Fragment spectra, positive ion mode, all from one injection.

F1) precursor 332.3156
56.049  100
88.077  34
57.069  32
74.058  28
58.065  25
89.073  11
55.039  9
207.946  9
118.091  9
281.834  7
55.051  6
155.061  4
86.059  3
Composition C19H42NO3+; not identified further. Class: Organonitrogen compounds. Confidence 0.96. It comes off at 2.4 min.
Annotated peaks: 88.077 C4H10NO+; 74.058 C3H8NO+; 58.065 C3H8N+; 57.069 C4H9+; 56.049 C3H6N+
Structure candidates for C19H41NO3 [M+H]+, most likely first: 0.13 CCCCCCCCCCCCCCC[N+]([O-])(CCO)CCO (in silico); 0.04 2-[3-dodecoxypropyl(2-hydroxyethyl)amino]ethanol, CCCCCCCCCCCCOCCCN(CCO)CCO; 0.03 CCCCCCCCCCCCCCOCN(CCO)CCO (in silico); 0.80 none of these

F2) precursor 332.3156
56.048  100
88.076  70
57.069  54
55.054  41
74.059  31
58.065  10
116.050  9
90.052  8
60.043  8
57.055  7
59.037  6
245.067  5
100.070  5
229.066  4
Composition C19H42NO3+; not identified further. Confidence 0.96. It comes off at 2.4 min.
Annotated peaks: 88.076 C4H10NO+; 74.059 C3H8NO+; 60.043 C2H6NO+; 58.065 C3H8N+; 57.069 C4H9+; 56.048 C3H6N+; 55.054 C4H7+
Structure candidates for C19H41NO3 [M+H]+, most likely first: 0.13 CCCCCCCCCCCCCCC[N+]([O-])(CCO)CCO (in silico); 0.04 2-[3-dodecoxypropyl(2-hydroxyethyl)amino]ethanol, CCCCCCCCCCCCOCCCN(CCO)CCO; 0.03 CCCCCCCCCCCCCCOCN(CCO)CCO (in silico); 0.80 none of these

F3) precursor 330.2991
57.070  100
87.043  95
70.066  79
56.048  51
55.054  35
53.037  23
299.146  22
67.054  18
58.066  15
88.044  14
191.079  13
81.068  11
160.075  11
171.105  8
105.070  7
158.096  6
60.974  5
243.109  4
Composition C19H40NO3+; not identified further. Confidence 1.00. It comes off at 2.3 min.
Annotated peaks: 105.070 C8H9+; 87.043 C4H7O2+; 81.068 C6H9+; 70.066 C4H8N+; 67.054 C5H7+; 58.066 C3H8N+; 57.070 C4H9+; 55.054 C4H7+; 53.037 C4H5+

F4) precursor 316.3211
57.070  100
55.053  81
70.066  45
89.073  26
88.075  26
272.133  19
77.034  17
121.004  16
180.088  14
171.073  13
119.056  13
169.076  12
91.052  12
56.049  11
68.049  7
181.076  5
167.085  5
Composition C19H42NO2+; not identified further. Confidence 0.92. It comes off at 2.3 min.
Annotated peaks: 88.075 C4H10NO+; 70.066 C4H8N+; 68.049 C4H6N+; 57.070 C4H9+; 56.049 C3H6N+; 55.053 C4H7+
Structure candidates for C19H38O2 [M+NH4]+, most likely first: 0.28 Isopropyl palmitate, CCCCCCCCCCCCCCCC(=O)OC(C)C; 0.18 Methyl stearate, CCCCCCCCCCCCCCCCCC(=O)OC; 0.54 none of these

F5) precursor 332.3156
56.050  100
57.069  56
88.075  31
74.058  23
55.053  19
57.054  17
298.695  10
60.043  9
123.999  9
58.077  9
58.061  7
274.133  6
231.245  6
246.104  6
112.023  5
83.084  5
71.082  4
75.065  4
Composition C19H42NO3+; not identified further. Class: Organonitrogen compounds. Confidence 0.96. It comes off at 2.4 min.
Annotated peaks: 88.075 C4H10NO+; 83.084 C6H11+; 74.058 C3H8NO+; 60.043 C2H6NO+; 57.069 C4H9+; 56.050 C3H6N+; 55.053 C4H7+
Structure candidates for C19H41NO3 [M+H]+, most likely first: 0.13 CCCCCCCCCCCCCCC[N+]([O-])(CCO)CCO (in silico); 0.04 2-[3-dodecoxypropyl(2-hydroxyethyl)amino]ethanol, CCCCCCCCCCCCOCCCN(CCO)CCO; 0.03 CCCCCCCCCCCCCCOCN(CCO)CCO (in silico); 0.80 none of these

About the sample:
Sample origin: Antarctic bacteria
MS platform: Agilent QTOF
Study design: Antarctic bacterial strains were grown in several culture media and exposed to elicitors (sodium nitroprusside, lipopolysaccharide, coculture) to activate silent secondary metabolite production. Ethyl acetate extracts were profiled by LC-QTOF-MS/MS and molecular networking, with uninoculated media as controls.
Sample metadata: medium: ISP4
Title: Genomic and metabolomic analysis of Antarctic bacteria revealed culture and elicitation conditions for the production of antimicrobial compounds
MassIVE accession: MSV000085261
